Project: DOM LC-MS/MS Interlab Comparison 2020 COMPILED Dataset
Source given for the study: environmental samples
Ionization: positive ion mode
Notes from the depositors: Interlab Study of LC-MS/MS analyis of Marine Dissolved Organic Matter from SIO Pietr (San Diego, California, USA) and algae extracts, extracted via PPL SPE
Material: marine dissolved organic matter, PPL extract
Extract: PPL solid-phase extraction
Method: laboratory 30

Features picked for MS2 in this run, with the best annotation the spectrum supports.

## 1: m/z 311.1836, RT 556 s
57.070 Th, 100 = C4H9+
69.070 Th, 4 = C5H9+
81.069 Th, 6 = C6H9+
83.085 Th, 5 = C6H11+
93.069 Th, 3
95.085 Th, 8 = C7H11+
107.085 Th, 5 = C8H11+
109.064 Th, 3
109.101 Th, 6 = C8H13+
111.044 Th, 5 = C6H7O2+
111.080 Th, 5 = C7H11O+
115.038 Th, 8 = C5H7O3+
121.100 Th, 6 = C9H13+
133.100 Th, 4
135.080 Th, 3
135.116 Th, 4
145.100 Th, 3
147.116 Th, 4
149.059 Th, 6 = C9H9O2+
149.095 Th, 3
159.116 Th, 4
163.074 Th, 3
173.131 Th, 4 = C13H17+
191.069 Th, 5
195.101 Th, 31 = C11H15O3+
201.126 Th, 11 = C14H17O+
219.137 Th, 10 = C14H19O2+ (loss of C3H8O3)
227.126 Th, 3
229.121 Th, 7 = C15H17O2+ (loss of C2H10O3)
233.152 Th, 4 = C15H21O2+ (loss of C2H6O3)
247.131 Th, 13 = C15H19O3+ (loss of C2H8O2)
251.163 Th, 5 = C15H23O3+ (loss of C2H4O2)
261.148 Th, 5 = C16H21O3+ (loss of CH6O2)
261.184 Th, 4
275.200 Th, 4
279.158 Th, 15 = C16H23O4+ (loss of CH4O)
Assignment: Ion C17H27O5+, likely [M+H]+ of C17H26O5; structure open.

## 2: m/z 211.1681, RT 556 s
55.054 Th, 20 = C4H7+
57.034 Th, 6 = C3H5O+
57.070 Th, 9 = C4H9+
67.054 Th, 13 = C5H7+
69.070 Th, 23 = C5H9+
71.049 Th, 5 = C4H7O+
71.085 Th, 5 = C5H11+
81.069 Th, 31 = C6H9+
83.049 Th, 6 = C5H7O+
83.085 Th, 36 = C6H11+
85.064 Th, 9 = C5H9O+
93.069 Th, 8 = C7H9+
95.085 Th, 56 = C7H11+
97.101 Th, 19 = C7H13+
105.069 Th, 5 = C8H9+
107.085 Th, 13 = C8H11+
109.064 Th, 9 = C7H9O+
109.101 Th, 75 = C8H13+
111.080 Th, 8 = C7H11O+
119.085 Th, 13
121.100 Th, 13 = C9H13+ (loss of C4H10O2)
123.080 Th, 25 = C8H11O+ (loss of C5H12O)
123.116 Th, 41 = C9H15+ (loss of C4H8O2)
133.100 Th, 15 = C10H13+ (loss of C3H10O2)
135.116 Th, 15 = C10H15+ (loss of C3H8O2)
137.095 Th, 19 = C9H13O+ (loss of C4H10O)
137.132 Th, 7 = C10H17+ (loss of C3H6O2)
149.132 Th, 6 = C11H17+ (loss of C2H6O2)
151.111 Th, 18 = C10H15O+ (loss of C3H8O)
151.147 Th, 15 = C11H19+ (loss of C2H4O2)
165.163 Th, 81 = C12H21+ (loss of CH2O2)
169.100 Th, 6
175.147 Th, 21 = C13H19+ (loss of 2 H2O)
183.116 Th, 6
193.158 Th, 100 = C13H21O+ (loss of H2O)
211.168 Th, 42 = C13H23O2+ precursor
Assignment: The ion is C13H23O2+.

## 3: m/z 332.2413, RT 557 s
57.070 Th, 22 = C4H9+
69.070 Th, 18 = C5H9+
81.069 Th, 28 = C6H9+
83.085 Th, 25 = C6H11+
95.085 Th, 43 = C7H11+
107.085 Th, 13 = C8H11+
109.101 Th, 100 = C8H13+
111.080 Th, 21 = C7H11O+
113.095 Th, 12 = C7H13O+
115.038 Th, 44 = C5H7O3+
121.100 Th, 16 = C9H13+
123.116 Th, 40 = C9H15+
125.059 Th, 15 = C7H9O2+
125.096 Th, 11 = C8H13O+
127.111 Th, 20 = C8H15O+
129.090 Th, 33 = C7H13O2+
133.100 Th, 12 = C10H13+
135.116 Th, 16 = C10H15+
137.095 Th, 12 = C9H13O+
141.126 Th, 10 = C9H17O+
143.069 Th, 12 = C7H11O3+
173.116 Th, 37 = C9H17O3+
175.096 Th, 12 = C8H15O4+
177.163 Th, 11 = C13H21+
187.132 Th, 14 = C10H19O3+
187.148 Th, 14 = C14H19+
189.111 Th, 11 = C9H17O4+
195.173 Th, 17 = C13H23O+
205.158 Th, 17 = C14H21O+
223.168 Th, 15 = C14H23O2+
237.183 Th, 59 = C15H25O2+ (loss of C2H9NO3)
251.162 Th, 11
265.179 Th, 22 = C16H25O3+ (loss of CH9NO2)
265.215 Th, 15
283.189 Th, 44 = C16H27O4+ (loss of CH7NO)
301.199 Th, 34 = C16H29O5+ (loss of CH5N)
Assignment: The ion is C17H34NO5+.

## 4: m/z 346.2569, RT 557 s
57.070 Th, 19 = C4H9+
67.054 Th, 26 = C5H7+
69.070 Th, 22 = C5H9+
81.069 Th, 69 = C6H9+
83.085 Th, 22 = C6H11+
91.054 Th, 50 = C7H7+
95.085 Th, 72 = C7H11+
97.101 Th, 23 = C7H13+
107.085 Th, 28 = C8H11+
109.101 Th, 68 = C8H13+
119.085 Th, 24 = C9H11+
121.100 Th, 34 = C9H13+
123.116 Th, 27 = C9H15+
133.100 Th, 32 = C10H13+
135.116 Th, 41 = C10H15+
137.096 Th, 26 = C9H13O+
137.131 Th, 18 = C10H17+
145.101 Th, 17 = C11H13+
149.131 Th, 23 = C11H17+
151.111 Th, 33 = C10H15O+
159.117 Th, 20 = C12H15+
169.121 Th, 21 = C10H17O2+
205.121 Th, 18
215.178 Th, 75 = C16H23+
233.188 Th, 86 = C16H25O+
237.146 Th, 17
251.199 Th, 83 = C16H27O2+ (loss of C2H9NO3)
254.246 Th, 33 = C16H32NO+ (loss of C2H4O4)
261.184 Th, 35 = C17H25O2+ (loss of CH11NO3)
265.141 Th, 18
265.179 Th, 50 = C16H25O3+ (loss of C2H11NO2)
265.215 Th, 100 = C17H29O2+ (loss of CH7NO3)
279.193 Th, 54 = C17H27O3+ (loss of CH9NO2)
297.203 Th, 46
311.222 Th, 20
329.173 Th, 23
Assignment: The ion is C18H36NO5+.

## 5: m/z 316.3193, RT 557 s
55.054 Th, 2 = C4H7+
57.070 Th, 16 = C4H9+
69.070 Th, 2 = C5H9+
70.065 Th, 3
71.049 Th, 3 = C4H7O+
71.085 Th, 10 = C5H11+
73.028 Th, 2 = C3H5O2+
81.069 Th, 3 = C6H9+
83.085 Th, 2 = C6H11+
85.064 Th, 2 = C5H9O+
85.101 Th, 7 = C6H13+
88.075 Th, 11
95.085 Th, 4 = C7H11+
97.101 Th, 3 = C7H13+
106.086 Th, 28
107.085 Th, 2 = C8H11+
109.101 Th, 4 = C8H13+
111.043 Th, 5
111.080 Th, 3 = C7H11O+
115.075 Th, 4 = C6H11O2+
121.100 Th, 2 = C9H13+
125.095 Th, 3 = C8H13O+
135.116 Th, 3 = C10H15+
143.069 Th, 3
169.104 Th, 15
186.130 Th, 4
203.178 Th, 7
215.109 Th, 14
221.188 Th, 4
232.135 Th, 6
239.199 Th, 2
244.262 Th, 2 = C15H34NO+ (loss of C4H8O)
249.183 Th, 4
267.194 Th, 23
270.277 Th, 3 = C17H36NO+ (loss of C2H6O)
316.319 Th, 100 = C19H42NO2+ precursor
Assignment: The ion is C19H42NO2+.

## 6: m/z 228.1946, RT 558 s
55.054 Th, 14 = C4H7+
57.033 Th, 11 = C3H5O+
57.070 Th, 27 = C4H9+
67.054 Th, 22 = C5H7+
69.070 Th, 22 = C5H9+
71.049 Th, 6 = C4H7O+
71.085 Th, 23 = C5H11+
81.069 Th, 44 = C6H9+
83.085 Th, 41 = C6H11+
85.064 Th, 9 = C5H9O+
85.101 Th, 15 = C6H13+
93.069 Th, 10 = C7H9+
95.085 Th, 100 = C7H11+
97.064 Th, 9 = C6H9O+
97.101 Th, 30 = C7H13+
99.080 Th, 5 = C6H11O+
105.069 Th, 7 = C8H9+
107.085 Th, 12 = C8H11+
109.101 Th, 64 = C8H13+
111.080 Th, 10 = C7H11O+
111.116 Th, 5 = C8H15+
119.085 Th, 15 = C9H11+
121.100 Th, 7 = C9H13+
123.116 Th, 8 = C9H15+
133.100 Th, 19 = C10H13+ (loss of C3H13NO2)
137.095 Th, 8
147.116 Th, 10 = C11H15+ (loss of C2H11NO2)
149.132 Th, 7 = C11H17+ (loss of C2H9NO2)
151.147 Th, 25 = C11H19+ (loss of C2H7NO2)
161.132 Th, 9 = C12H17+ (loss of CH9NO2)
175.147 Th, 56 = C13H19+ (loss of 2 H2O + NH3)
193.158 Th, 25 = C13H21O+ (loss of H2O + NH3)
201.126 Th, 6
211.168 Th, 8 = C13H23O2+ (loss of NH3)
215.163 Th, 19
228.195 Th, 9 = C13H26NO2+ precursor
Assignment: The ion is C13H26NO2+. Class: Fatty Acyls.

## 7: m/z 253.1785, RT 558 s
55.054 Th, 3
57.070 Th, 17 = C4H9+
69.070 Th, 6 = C5H9+
81.069 Th, 8 = C6H9+
83.085 Th, 5 = C6H11+
85.064 Th, 3
93.069 Th, 5 = C7H9+
95.085 Th, 14 = C7H11+
97.028 Th, 7 = C5H5O2+
97.101 Th, 3
105.069 Th, 6 = C8H9+
107.085 Th, 5 = C8H11+
109.101 Th, 8 = C8H13+
119.085 Th, 21 = C9H11+
121.100 Th, 4
123.043 Th, 6 = C7H7O2+
123.080 Th, 5 = C8H11O+
133.100 Th, 12 = C10H13+
135.116 Th, 4
137.095 Th, 13 = C9H13O+
141.054 Th, 44 = C7H9O3+
147.079 Th, 5
147.116 Th, 5 = C11H15+
151.111 Th, 4 = C10H15O+
161.131 Th, 5 = C12H17+ (loss of C3H8O3)
165.090 Th, 17 = C10H13O2+ (loss of C5H12O)
175.147 Th, 44 = C13H19+ (loss of C2H6O3)
179.106 Th, 19 = C11H15O2+ (loss of C4H10O)
179.142 Th, 4 = C12H19O+ (loss of C3H6O2)
185.131 Th, 3
193.158 Th, 11 = C13H21O+ (loss of C2H4O2)
197.116 Th, 100 = C11H17O3+ (loss of C4H8)
203.142 Th, 13 = C14H19O+ (loss of CH6O2)
221.152 Th, 53 = C14H21O2+ (loss of CH4O)
235.168 Th, 5 = C15H23O2+ (loss of H2O)
253.178 Th, 26 = C15H25O3+ precursor
Assignment: The ion is C15H25O3+.

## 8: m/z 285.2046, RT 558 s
55.054 Th, 21 = C4H7+
57.070 Th, 20 = C4H9+
67.054 Th, 28 = C5H7+
69.070 Th, 38 = C5H9+
81.069 Th, 47 = C6H9+
83.085 Th, 32 = C6H11+
85.064 Th, 31 = C5H9O+
93.069 Th, 25 = C7H9+
95.085 Th, 63 = C7H11+
97.101 Th, 29 = C7H13+
107.085 Th, 34 = C8H11+
109.101 Th, 51 = C8H13+
111.044 Th, 20 = C6H7O2+
119.085 Th, 45 = C9H11+
121.101 Th, 34 = C9H13+
123.080 Th, 27 = C8H11O+
125.095 Th, 24 = C8H13O+
133.100 Th, 42 = C10H13+
135.116 Th, 24 = C10H15+
137.095 Th, 34 = C9H13O+
141.090 Th, 21 = C8H13O2+
147.116 Th, 35 = C11H15+
153.127 Th, 21 = C10H17O+
161.131 Th, 24
175.147 Th, 83 = C13H19+
185.131 Th, 18 = C14H17+
189.162 Th, 34 = C14H21+ (loss of C2H8O4)
193.158 Th, 51 = C13H21O+ (loss of C3H8O3)
203.142 Th, 43 = C14H19O+ (loss of C2H10O3)
207.173 Th, 32 = C14H23O+ (loss of C2H6O3)
217.157 Th, 21 = C15H21O+ (loss of CH8O3)
221.152 Th, 93 = C14H21O2+ (loss of C2H8O2)
225.127 Th, 23
235.168 Th, 100 = C15H23O2+ (loss of CH6O2)
253.178 Th, 73 = C15H25O3+ (loss of CH4O)
267.194 Th, 23 = C16H27O3+ (loss of H2O)
Assignment: Ion C16H29O4+, likely [M+H]+ of C16H28O4; structure open.

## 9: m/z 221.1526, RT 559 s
57.070 Th, 9 = C4H9+
67.054 Th, 11 = C5H7+
69.070 Th, 6 = C5H9+
79.054 Th, 8 = C6H7+
81.069 Th, 21 = C6H9+
83.085 Th, 6 = C6H11+
91.054 Th, 16 = C7H7+
93.069 Th, 18 = C7H9+
95.085 Th, 26 = C7H11+
97.064 Th, 7 = C6H9O+
105.069 Th, 23 = C8H9+
107.085 Th, 17 = C8H11+
109.064 Th, 7 = C7H9O+
109.101 Th, 12 = C8H13+
119.085 Th, 91 = C9H11+
121.100 Th, 15 = C9H13+
123.080 Th, 13 = C8H11O+ (loss of C6H10O)
133.100 Th, 49 = C10H13+ (loss of C4H8O2)
135.116 Th, 9 = C10H15+ (loss of C4H6O2)
137.096 Th, 25 = C9H13O+ (loss of C5H8O)
143.085 Th, 6 = C11H11+ (loss of C3H10O2)
147.080 Th, 22 = C10H11O+ (loss of C4H10O)
147.116 Th, 26 = C11H15+ (loss of C3H6O2)
151.074 Th, 10 = C9H11O2+ (loss of C5H10)
161.095 Th, 20 = C11H13O+ (loss of C3H8O)
161.132 Th, 23 = C12H17+ (loss of C2H4O2)
165.090 Th, 31 = C10H13O2+ (loss of C4H8)
175.147 Th, 100 = C13H19+ (loss of CH2O2)
179.106 Th, 7 = C11H15O2+ (loss of C3H6)
179.143 Th, 6 = C12H19O+ (loss of C2H2O)
185.132 Th, 12 = C14H17+ (loss of 2 H2O)
189.090 Th, 7
193.158 Th, 27 = C13H21O+ (loss of CO)
203.142 Th, 37 = C14H19O+ (loss of H2O)
203.178 Th, 10
221.152 Th, 82 = C14H21O2+ precursor
Assignment: The ion is C14H21O2+. Possibly formed in the source.

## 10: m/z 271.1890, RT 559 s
57.070 Th, 5 = C4H9+
67.054 Th, 6 = C5H7+
69.070 Th, 10 = C5H9+
81.069 Th, 15 = C6H9+
83.085 Th, 12 = C6H11+
88.075 Th, 7
93.069 Th, 10 = C7H9+
95.085 Th, 23 = C7H11+
97.064 Th, 5 = C6H9O+
97.101 Th, 10 = C7H13+
105.069 Th, 6 = C8H9+
107.085 Th, 8 = C8H11+
109.101 Th, 19 = C8H13+
111.080 Th, 6 = C7H11O+
119.085 Th, 21 = C9H11+
121.101 Th, 9 = C9H13+
123.080 Th, 10 = C8H11O+
123.116 Th, 5 = C9H15+
133.100 Th, 16 = C10H13+
135.116 Th, 8 = C10H15+
137.095 Th, 13 = C9H13O+
147.116 Th, 9 = C11H15+
149.132 Th, 6 = C11H17+
151.147 Th, 12 = C11H19+
161.131 Th, 10 = C12H17+
175.147 Th, 57 = C13H19+ (loss of C2H8O4)
185.131 Th, 12 = C14H17+ (loss of CH10O4)
193.158 Th, 43 = C13H21O+ (loss of C2H6O3)
203.142 Th, 19 = C14H19O+ (loss of CH8O3)
211.111 Th, 6
211.147 Th, 6
211.168 Th, 10 = C13H23O2+ (loss of C2H4O2)
221.152 Th, 44 = C14H21O2+ (loss of CH6O2)
239.163 Th, 16 = C14H23O3+ (loss of CH4O)
253.179 Th, 6 = C15H25O3+ (loss of H2O)
257.173 Th, 100 = C14H25O4+ (loss of CH2)
Assignment: The ion is C15H27O4+.

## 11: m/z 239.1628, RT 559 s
55.054 Th, 5 = C4H7+
67.054 Th, 10 = C5H7+
69.070 Th, 7 = C5H9+
71.049 Th, 6 = C4H7O+
81.069 Th, 17 = C6H9+
83.085 Th, 9 = C6H11+
91.054 Th, 7 = C7H7+
93.069 Th, 10 = C7H9+
95.085 Th, 21 = C7H11+
97.101 Th, 5 = C7H13+
105.069 Th, 12 = C8H9+
107.085 Th, 6 = C8H11+
109.064 Th, 5 = C7H9O+
109.101 Th, 12 = C8H13+
111.043 Th, 19 = C6H7O2+
115.075 Th, 5 = C6H11O2+
119.085 Th, 25 = C9H11+
121.100 Th, 6 = C9H13+
123.080 Th, 9 = C8H11O+
133.100 Th, 28 = C10H13+
137.095 Th, 24 = C9H13O+
143.070 Th, 9 = C7H11O3+ (loss of C7H12)
145.100 Th, 9 = C11H13+ (loss of C3H10O3)
147.116 Th, 8 = C11H15+ (loss of C3H8O3)
161.132 Th, 100 = C12H17+ (loss of C2H6O3)
165.126 Th, 5 = C11H17O+ (loss of C3H6O2)
171.116 Th, 5 = C13H15+ (loss of CH8O3)
175.147 Th, 13 = C13H19+ (loss of CH2O2 + H2O)
179.142 Th, 7 = C12H19O+ (loss of C2H4O2)
189.126 Th, 33 = C13H17O+ (loss of CH6O2)
193.158 Th, 7 = C13H21O+ (loss of CH2O2)
201.126 Th, 8
207.137 Th, 27 = C13H19O2+ (loss of CH4O)
221.115 Th, 5
221.152 Th, 6 = C14H21O2+ (loss of H2O)
239.163 Th, 8 = C14H23O3+ precursor
Assignment: The ion is C14H23O3+.

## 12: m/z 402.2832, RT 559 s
67.054 Th, 18 = C5H7+
69.070 Th, 20 = C5H9+
81.069 Th, 38 = C6H9+
83.085 Th, 23 = C6H11+
93.069 Th, 22 = C7H9+
95.085 Th, 35 = C7H11+
97.064 Th, 25 = C6H9O+
105.069 Th, 19 = C8H9+
107.085 Th, 27 = C8H11+
109.064 Th, 23 = C7H9O+
109.101 Th, 37 = C8H13+
111.043 Th, 18 = C6H7O2+
111.080 Th, 46 = C7H11O+
119.085 Th, 17 = C9H11+
121.101 Th, 37 = C9H13+
123.080 Th, 18 = C8H11O+
125.059 Th, 23 = C7H9O2+
133.100 Th, 37 = C10H13+
135.116 Th, 34 = C10H15+
143.070 Th, 24 = C7H11O3+
147.116 Th, 19 = C11H15+
149.095 Th, 19 = C10H13O+
157.085 Th, 18 = C8H13O3+
165.127 Th, 18 = C11H17O+
169.085 Th, 19 = C9H13O3+
173.131 Th, 17 = C13H17+
175.095 Th, 21 = C8H15O4+
239.180 Th, 21
257.189 Th, 28 = C18H25O+
275.199 Th, 47 = C18H27O2+
289.215 Th, 100 = C19H29O2+
307.224 Th, 30
317.209 Th, 48 = C20H29O3+ (loss of CH11NO3)
321.205 Th, 25 = C19H29O4+ (loss of C2H11NO2)
335.220 Th, 41 = C20H31O4+ (loss of CH9NO2)
353.232 Th, 32
Assignment: Ion C21H40NO6+, likely [M+NH4]+ of C21H36O6; structure open.

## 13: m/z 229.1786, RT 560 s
55.054 Th, 5 = C4H7+
57.033 Th, 70 = C3H5O+
67.054 Th, 6 = C5H7+
69.070 Th, 9 = C5H9+
71.049 Th, 8 = C4H7O+
73.064 Th, 7 = C4H9O+
79.054 Th, 6 = C6H7+
81.069 Th, 24 = C6H9+
83.085 Th, 7 = C6H11+
85.064 Th, 10 = C5H9O+
91.054 Th, 5 = C7H7+
93.069 Th, 3
95.085 Th, 65 = C7H11+
97.064 Th, 3
97.101 Th, 19 = C7H13+
99.080 Th, 4
105.069 Th, 7 = C8H9+
107.085 Th, 25 = C8H11+
109.101 Th, 25 = C8H13+
111.116 Th, 4 = C8H15+
119.085 Th, 13 = C9H11+
121.100 Th, 8 = C9H13+
123.080 Th, 2
133.100 Th, 8 = C10H13+ (loss of C3H12O3)
135.116 Th, 4
137.095 Th, 2
137.132 Th, 7 = C10H17+ (loss of C3H8O3)
151.147 Th, 37 = C11H19+ (loss of C2H6O3)
161.132 Th, 45 = C12H17+ (loss of CH8O3)
169.158 Th, 16 = C11H21O+ (loss of C2H4O2)
179.142 Th, 14 = C12H19O+ (loss of CH6O2)
197.153 Th, 9 = C12H21O2+ (loss of CH4O)
215.163 Th, 100 = C12H23O3+ (loss of CH2)
Assignment: The ion is C13H25O3+. Class: Fatty Acyls.

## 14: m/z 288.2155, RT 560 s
57.070 Th, 6 = C4H9+
67.054 Th, 2
70.065 Th, 5
71.085 Th, 4 = C5H11+
81.069 Th, 3
83.085 Th, 4 = C6H11+
85.101 Th, 3
88.075 Th, 19
93.069 Th, 4
95.085 Th, 5 = C7H11+
97.064 Th, 2
97.101 Th, 3
102.091 Th, 3
106.086 Th, 28
107.085 Th, 3
109.101 Th, 5 = C8H13+
119.085 Th, 7 = C9H11+
121.101 Th, 4
123.080 Th, 3
133.100 Th, 5 = C10H13+
135.116 Th, 2
137.095 Th, 6 = C9H13O+
147.116 Th, 3
151.147 Th, 4 = C11H19+
161.131 Th, 2
175.147 Th, 26 = C13H19+
185.132 Th, 4 = C14H17+
193.158 Th, 21 = C13H21O+ (loss of C2H9NO3)
203.142 Th, 9 = C14H19O+ (loss of CH11NO3)
211.169 Th, 3
221.152 Th, 24 = C14H21O2+ (loss of CH9NO2)
239.163 Th, 10 = C14H23O3+ (loss of CH7NO)
253.179 Th, 6 = C15H25O3+ (loss of H2O + NH3)
257.173 Th, 100 = C14H25O4+ (loss of CH5N)
270.278 Th, 10
271.189 Th, 8 = C15H27O4+ (loss of NH3)
Assignment: The ion is C15H30NO4+.

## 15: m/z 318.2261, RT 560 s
57.034 Th, 5 = C3H5O+
81.069 Th, 15 = C6H9+
83.049 Th, 7 = C5H7O+
85.064 Th, 6 = C5H9O+
95.085 Th, 16 = C7H11+
99.043 Th, 17 = C5H7O2+
107.085 Th, 9 = C8H11+
109.100 Th, 10 = C8H13+
111.043 Th, 16 = C6H7O2+
113.059 Th, 12 = C6H9O2+
115.038 Th, 13 = C5H7O3+
119.085 Th, 6 = C9H11+
121.100 Th, 14 = C9H13+
123.116 Th, 8 = C9H15+
125.095 Th, 7 = C8H13O+
139.075 Th, 13 = C8H11O2+
149.132 Th, 8 = C11H17+
159.116 Th, 19 = C12H15+
163.148 Th, 9 = C12H19+
169.158 Th, 7 = C11H21O+
173.131 Th, 16 = C13H17+
177.126 Th, 6
181.158 Th, 30 = C12H21O+
183.115 Th, 5
191.142 Th, 26 = C13H19O+
201.126 Th, 20 = C14H17O+
209.152 Th, 56 = C13H21O2+
215.163 Th, 10 = C12H23O3+
219.137 Th, 71 = C14H19O2+ (loss of C2H13NO3)
223.168 Th, 7 = C14H23O2+ (loss of C2H9NO3)
236.171 Th, 14
237.147 Th, 71 = C14H21O3+ (loss of C2H11NO2)
241.179 Th, 8 = C14H25O3+ (loss of C2H7NO2)
251.163 Th, 5 = C15H23O3+ (loss of CH9NO2)
255.158 Th, 100 = C14H23O4+ (loss of C2H9NO)
269.173 Th, 71 = C15H25O4+ (loss of CH7NO)
Assignment: Ion C16H32NO5+, likely [M+NH4]+ of C16H28O5; structure open.

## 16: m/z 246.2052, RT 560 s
57.033 Th, 13 = C3H5O+
57.070 Th, 3
67.054 Th, 2
69.070 Th, 2
71.049 Th, 9 = C4H7O+
73.043 Th, 3
81.069 Th, 6 = C6H9+
85.064 Th, 2
95.085 Th, 18 = C7H11+
97.101 Th, 4 = C7H13+
107.085 Th, 6 = C8H11+
109.100 Th, 6 = C8H13+
119.085 Th, 4 = C9H11+
121.100 Th, 3
133.100 Th, 2
137.132 Th, 2
151.147 Th, 14 = C11H19+ (loss of C2H9NO3)
161.131 Th, 17 = C12H17+ (loss of CH11NO3)
169.158 Th, 7 = C11H21O+ (loss of C2H7NO2)
179.142 Th, 8 = C12H19O+ (loss of CH9NO2)
197.153 Th, 8 = C12H21O2+ (loss of CH7NO)
215.163 Th, 100 = C12H23O3+ (loss of CH5N)
229.178 Th, 10 = C13H25O3+ (loss of NH3)
Assignment: The ion is C13H28NO3+.

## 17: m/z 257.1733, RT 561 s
55.054 Th, 5 = C4H7+
67.054 Th, 7 = C5H7+
69.070 Th, 10 = C5H9+
71.926 Th, 7
79.054 Th, 4 = C6H7+
81.069 Th, 15 = C6H9+
83.085 Th, 15 = C6H11+
91.054 Th, 6 = C7H7+
93.069 Th, 13 = C7H9+
95.085 Th, 25 = C7H11+
97.064 Th, 7 = C6H9O+
97.101 Th, 11 = C7H13+
105.069 Th, 8 = C8H9+
107.085 Th, 8 = C8H11+
109.101 Th, 19 = C8H13+
111.080 Th, 6 = C7H11O+
119.085 Th, 29 = C9H11+
121.100 Th, 9 = C9H13+
123.080 Th, 13 = C8H11O+
133.100 Th, 15 = C10H13+
135.116 Th, 6 = C10H15+
137.095 Th, 19 = C9H13O+
143.085 Th, 4 = C11H11+
147.116 Th, 13 = C11H15+
149.132 Th, 6 = C11H17+
151.147 Th, 11 = C11H19+
161.132 Th, 6 = C12H17+ (loss of C2H8O4)
175.112 Th, 4
175.147 Th, 59 = C13H19+ (loss of CH6O4)
185.131 Th, 14 = C14H17+ (loss of H8O4)
193.158 Th, 35 = C13H21O+ (loss of CH2O2 + H2O)
197.131 Th, 5
203.142 Th, 17 = C14H19O+ (loss of 3 H2O)
221.152 Th, 28 = C14H21O2+ (loss of 2 H2O)
239.162 Th, 6 = C14H23O3+ (loss of H2O)
257.173 Th, 100 = C14H25O4+ precursor
Assignment: The ion is C14H25O4+. Class: Fatty Acyls.

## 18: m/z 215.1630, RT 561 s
55.054 Th, 10 = C4H7+
57.033 Th, 79 = C3H5O+
67.054 Th, 15 = C5H7+
69.070 Th, 21 = C5H9+
71.049 Th, 68 = C4H7O+
73.064 Th, 10 = C4H9O+
79.054 Th, 9 = C6H7+
81.069 Th, 42 = C6H9+
83.085 Th, 17 = C6H11+
85.064 Th, 16 = C5H9O+
91.054 Th, 10 = C7H7+
93.069 Th, 13 = C7H9+
95.085 Th, 100 = C7H11+
97.101 Th, 22 = C7H13+
105.069 Th, 13 = C8H9+
107.085 Th, 35 = C8H11+
109.101 Th, 43 = C8H13+
111.116 Th, 11 = C8H15+
119.085 Th, 27 = C9H11+ (loss of C3H12O3)
121.101 Th, 14 = C9H13+ (loss of C3H10O3)
123.079 Th, 11
133.100 Th, 15 = C10H13+ (loss of C2H10O3)
135.116 Th, 13 = C10H15+ (loss of C2H8O3)
137.132 Th, 13 = C10H17+ (loss of C2H6O3)
145.101 Th, 13 = C11H13+ (loss of CH10O3)
151.147 Th, 41 = C11H19+ (loss of CH2O2 + H2O)
159.079 Th, 10
159.116 Th, 12
161.132 Th, 54 = C12H17+ (loss of 3 H2O)
169.103 Th, 20
169.158 Th, 20 = C11H21O+ (loss of CH2O2)
173.095 Th, 13
173.132 Th, 11
179.142 Th, 17 = C12H19O+ (loss of 2 H2O)
187.111 Th, 14
215.163 Th, 58 = C12H23O3+ precursor
Assignment: The ion is C12H23O3+.
